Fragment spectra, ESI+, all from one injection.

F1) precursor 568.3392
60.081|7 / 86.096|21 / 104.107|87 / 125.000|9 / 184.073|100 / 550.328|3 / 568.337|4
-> LPC 22:6, C30H50NO7P, [M+H]+; lysophosphatidylcholine by its class-specific fragments. Elutes at 364 s.
Assigned peaks: m/z 60.081 C3H10N+; m/z 86.096 C5H12N+; m/z 104.107 C5H14NO+; m/z 125.000 C2H6O4P+; m/z 184.073 C5H15NO4P+; m/z 568.337 C30H51NO7P+ (precursor)

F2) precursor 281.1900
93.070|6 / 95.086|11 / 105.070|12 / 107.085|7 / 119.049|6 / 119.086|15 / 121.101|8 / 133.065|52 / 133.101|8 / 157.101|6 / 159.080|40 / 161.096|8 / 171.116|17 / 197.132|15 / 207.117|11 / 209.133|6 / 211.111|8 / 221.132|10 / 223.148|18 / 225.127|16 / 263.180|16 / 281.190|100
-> Ion formula C20H25O+; adduct and structure open. Elutes at 366 s.
Assigned peaks: m/z 93.070 C7H9+; m/z 95.086 C7H11+; m/z 105.070 C8H9+; m/z 107.085 C8H11+; m/z 119.049 C8H7O+; m/z 119.086 C9H11+; m/z 121.101 C9H13+; m/z 133.065 C9H9O+; m/z 133.101 C10H13+; m/z 157.101 C12H13+; m/z 159.080 C11H11O+; m/z 161.096 C11H13O+; m/z 171.116 C13H15+; m/z 197.132 C15H17+; m/z 207.117 C16H15+; m/z 209.133 C16H17+; m/z 211.111 C15H15O+; m/z 221.132 C17H17+; m/z 223.148 C17H19+; m/z 225.127 C16H17O+; m/z 263.180 C20H23+; m/z 281.190 C20H25O+ (precursor)

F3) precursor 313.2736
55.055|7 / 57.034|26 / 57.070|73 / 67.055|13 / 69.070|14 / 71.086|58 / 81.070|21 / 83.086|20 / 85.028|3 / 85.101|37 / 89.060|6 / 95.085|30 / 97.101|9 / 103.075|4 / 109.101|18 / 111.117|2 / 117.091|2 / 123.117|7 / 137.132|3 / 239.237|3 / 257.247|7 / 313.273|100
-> Ion formula C19H37O3+; adduct and structure open. Class: Glycerolipids. Elutes at 368 s.
Assigned peaks: m/z 55.055 C4H7+; m/z 57.034 C3H5O+; m/z 57.070 C4H9+; m/z 67.055 C5H7+; m/z 69.070 C5H9+; m/z 71.086 C5H11+; m/z 81.070 C6H9+; m/z 83.086 C6H11+; m/z 85.028 C4H5O2+; m/z 85.101 C6H13+; m/z 95.085 C7H11+; m/z 97.101 C7H13+; m/z 103.075 C5H11O2+; m/z 109.101 C8H13+; m/z 123.117 C9H15+; m/z 137.132 C10H17+; m/z 257.247 C16H33O2+; m/z 313.273 C19H37O3+ (precursor)

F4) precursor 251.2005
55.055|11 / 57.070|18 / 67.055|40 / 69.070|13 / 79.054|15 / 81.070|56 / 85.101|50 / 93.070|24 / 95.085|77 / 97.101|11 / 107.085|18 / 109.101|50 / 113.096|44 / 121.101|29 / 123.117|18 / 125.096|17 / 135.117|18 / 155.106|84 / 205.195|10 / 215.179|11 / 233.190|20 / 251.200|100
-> Ion formula C16H27O2+; adduct and structure open. Elutes at 369 s.
Assigned peaks: m/z 55.055 C4H7+; m/z 57.070 C4H9+; m/z 67.055 C5H7+; m/z 69.070 C5H9+; m/z 79.054 C6H7+; m/z 81.070 C6H9+; m/z 85.101 C6H13+; m/z 93.070 C7H9+; m/z 95.085 C7H11+; m/z 97.101 C7H13+; m/z 107.085 C8H11+; m/z 109.101 C8H13+; m/z 113.096 C7H13O+; m/z 121.101 C9H13+; m/z 123.117 C9H15+; m/z 125.096 C8H13O+; m/z 135.117 C10H15+; m/z 155.106 C9H15O2+; m/z 205.195 C15H25+; m/z 215.179 C16H23+; m/z 233.190 C16H25O+; m/z 251.200 C16H27O2+ (precursor)

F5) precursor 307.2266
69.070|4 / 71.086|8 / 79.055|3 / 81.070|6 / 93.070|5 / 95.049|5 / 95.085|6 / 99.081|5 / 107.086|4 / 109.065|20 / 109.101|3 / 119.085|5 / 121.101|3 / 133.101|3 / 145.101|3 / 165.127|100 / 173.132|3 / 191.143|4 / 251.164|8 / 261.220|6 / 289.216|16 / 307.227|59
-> Ion formula C19H31O3+; adduct and structure open. Elutes at 370 s.
Assigned peaks: m/z 69.070 C5H9+; m/z 71.086 C5H11+; m/z 81.070 C6H9+; m/z 93.070 C7H9+; m/z 95.049 C6H7O+; m/z 95.085 C7H11+; m/z 99.081 C6H11O+; m/z 107.086 C8H11+; m/z 109.065 C7H9O+; m/z 119.085 C9H11+; m/z 165.127 C11H17O+; m/z 191.143 C13H19O+; m/z 251.164 C15H23O3+; m/z 261.220 C18H29O+; m/z 289.216 C19H29O2+; m/z 307.227 C19H31O3+ (precursor)

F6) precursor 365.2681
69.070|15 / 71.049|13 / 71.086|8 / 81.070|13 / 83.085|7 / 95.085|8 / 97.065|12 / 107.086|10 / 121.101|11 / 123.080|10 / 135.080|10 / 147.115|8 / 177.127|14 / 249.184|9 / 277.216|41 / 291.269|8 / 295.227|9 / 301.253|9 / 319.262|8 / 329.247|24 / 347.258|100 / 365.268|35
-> Ion formula C22H37O4+; adduct and structure open. Elutes at 372 s.
Assigned peaks: m/z 69.070 C5H9+; m/z 71.049 C4H7O+; m/z 71.086 C5H11+; m/z 81.070 C6H9+; m/z 83.085 C6H11+; m/z 95.085 C7H11+; m/z 97.065 C6H9O+; m/z 107.086 C8H11+; m/z 121.101 C9H13+; m/z 123.080 C8H11O+; m/z 135.080 C9H11O+; m/z 177.127 C12H17O+; m/z 249.184 C16H25O2+; m/z 277.216 C18H29O2+; m/z 291.269 C20H35O+; m/z 295.227 C18H31O3+; m/z 301.253 C21H33O+; m/z 329.247 C22H33O2+; m/z 347.258 C22H35O3+; m/z 365.268 C22H37O4+ (precursor)

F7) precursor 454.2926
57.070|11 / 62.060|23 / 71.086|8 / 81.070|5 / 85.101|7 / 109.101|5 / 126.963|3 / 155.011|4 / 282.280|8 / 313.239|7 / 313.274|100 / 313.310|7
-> Fragments are those of a lysophosphatidylethanolamine. Mass fits LPE 16:0, C21H44NO7P, as [M+H]+. Elutes at 373 s.
Assigned peaks: m/z 57.070 C4H9+; m/z 62.060 C2H8NO+; m/z 71.086 C5H11+; m/z 81.070 C6H9+; m/z 85.101 C6H13+; m/z 109.101 C8H13+; m/z 155.011 C3H8O5P+; m/z 282.280 C18H36NO+; m/z 313.274 C19H37O3+; m/z 313.310 C20H41O2+

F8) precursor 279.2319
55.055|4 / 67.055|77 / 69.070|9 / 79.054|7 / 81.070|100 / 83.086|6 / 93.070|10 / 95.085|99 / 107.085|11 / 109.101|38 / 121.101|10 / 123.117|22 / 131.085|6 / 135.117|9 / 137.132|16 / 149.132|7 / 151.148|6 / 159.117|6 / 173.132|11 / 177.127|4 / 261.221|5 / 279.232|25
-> Ion formula C18H31O2+; adduct and structure open. Elutes at 381 s.
Assigned peaks: m/z 55.055 C4H7+; m/z 67.055 C5H7+; m/z 69.070 C5H9+; m/z 79.054 C6H7+; m/z 81.070 C6H9+; m/z 83.086 C6H11+; m/z 93.070 C7H9+; m/z 95.085 C7H11+; m/z 107.085 C8H11+; m/z 109.101 C8H13+; m/z 121.101 C9H13+; m/z 123.117 C9H15+; m/z 131.085 C10H11+; m/z 135.117 C10H15+; m/z 137.132 C10H17+; m/z 149.132 C11H17+; m/z 151.148 C11H19+; m/z 177.127 C12H17O+; m/z 261.221 C18H29O+; m/z 279.232 C18H31O2+ (precursor)

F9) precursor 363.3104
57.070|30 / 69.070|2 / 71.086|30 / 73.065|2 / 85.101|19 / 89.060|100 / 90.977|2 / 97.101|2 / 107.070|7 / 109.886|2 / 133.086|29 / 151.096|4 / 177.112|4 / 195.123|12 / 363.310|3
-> [M+H]+ of 3,6,9,12-Tetraoxatetracosan-1-ol (C20H42O5); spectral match. CCCCCCCCCCCCOCCOCCOCCOCCO Chain isomers are possible. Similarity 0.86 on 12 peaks. Elutes at 384 s.
Assigned peaks: m/z 57.070 C4H9+; m/z 69.070 C5H9+; m/z 71.086 C5H11+; m/z 73.065 C4H9O+; m/z 85.101 C6H13+; m/z 97.101 C7H13+; m/z 107.070 C4H11O3+; m/z 151.096 C6H15O4+; m/z 195.123 C8H19O5+; m/z 363.310 C20H43O5+ (precursor)

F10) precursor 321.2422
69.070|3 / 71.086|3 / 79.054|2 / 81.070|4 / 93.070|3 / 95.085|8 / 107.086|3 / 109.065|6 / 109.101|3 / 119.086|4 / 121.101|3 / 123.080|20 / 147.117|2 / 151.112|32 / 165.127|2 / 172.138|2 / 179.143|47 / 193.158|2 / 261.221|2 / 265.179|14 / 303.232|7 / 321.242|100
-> Ion formula C20H33O3+; adduct and structure open. Elutes at 386 s.
Assigned peaks: m/z 69.070 C5H9+; m/z 71.086 C5H11+; m/z 79.054 C6H7+; m/z 81.070 C6H9+; m/z 93.070 C7H9+; m/z 95.085 C7H11+; m/z 107.086 C8H11+; m/z 109.065 C7H9O+; m/z 109.101 C8H13+; m/z 119.086 C9H11+; m/z 121.101 C9H13+; m/z 123.080 C8H11O+; m/z 147.117 C11H15+; m/z 151.112 C10H15O+; m/z 165.127 C11H17O+; m/z 179.143 C12H19O+; m/z 193.158 C13H21O+; m/z 261.221 C18H29O+; m/z 265.179 C16H25O3+; m/z 303.232 C20H31O2+; m/z 321.242 C20H33O3+ (precursor)

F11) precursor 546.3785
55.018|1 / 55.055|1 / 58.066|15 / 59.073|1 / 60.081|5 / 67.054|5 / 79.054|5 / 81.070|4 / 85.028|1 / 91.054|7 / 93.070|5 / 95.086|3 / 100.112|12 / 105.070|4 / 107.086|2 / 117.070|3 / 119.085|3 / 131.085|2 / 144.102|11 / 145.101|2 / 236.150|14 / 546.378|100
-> Lipid: LDGTS 22:6 (C32H51NO6, [M+H]+). Elutes at 387 s.
Assigned peaks: m/z 55.018 C3H3O+; m/z 55.055 C4H7+; m/z 58.066 C3H8N+; m/z 67.054 C5H7+; m/z 79.054 C6H7+; m/z 81.070 C6H9+; m/z 85.028 C4H5O2+; m/z 91.054 C7H7+; m/z 93.070 C7H9+; m/z 95.086 C7H11+; m/z 100.112 C6H14N+; m/z 105.070 C8H9+; m/z 107.086 C8H11+; m/z 117.070 C9H9+; m/z 119.085 C9H11+; m/z 131.085 C10H11+; m/z 144.102 C7H14NO2+; m/z 145.101 C11H13+; m/z 236.150 C10H22NO5+; m/z 546.378 C32H52NO6+ (precursor)

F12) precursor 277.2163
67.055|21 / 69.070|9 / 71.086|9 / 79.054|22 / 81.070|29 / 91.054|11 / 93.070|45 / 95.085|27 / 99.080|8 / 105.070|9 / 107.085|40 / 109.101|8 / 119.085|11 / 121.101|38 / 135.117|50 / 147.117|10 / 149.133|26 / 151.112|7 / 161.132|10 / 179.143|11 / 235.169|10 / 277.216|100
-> Ion formula C18H29O2+; adduct and structure open. May be an in-source fragment. Elutes at 391 s.
Assigned peaks: m/z 67.055 C5H7+; m/z 69.070 C5H9+; m/z 71.086 C5H11+; m/z 79.054 C6H7+; m/z 81.070 C6H9+; m/z 91.054 C7H7+; m/z 93.070 C7H9+; m/z 95.085 C7H11+; m/z 99.080 C6H11O+; m/z 105.070 C8H9+; m/z 107.085 C8H11+; m/z 109.101 C8H13+; m/z 119.085 C9H11+; m/z 121.101 C9H13+; m/z 135.117 C10H15+; m/z 147.117 C11H15+; m/z 149.133 C11H17+; m/z 151.112 C10H15O+; m/z 161.132 C12H17+; m/z 179.143 C12H19O+; m/z 235.169 C15H23O2+; m/z 277.216 C18H29O2+ (precursor)

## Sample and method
Source given for the study: environmental samples
MS platform: Q Exactive
Preparation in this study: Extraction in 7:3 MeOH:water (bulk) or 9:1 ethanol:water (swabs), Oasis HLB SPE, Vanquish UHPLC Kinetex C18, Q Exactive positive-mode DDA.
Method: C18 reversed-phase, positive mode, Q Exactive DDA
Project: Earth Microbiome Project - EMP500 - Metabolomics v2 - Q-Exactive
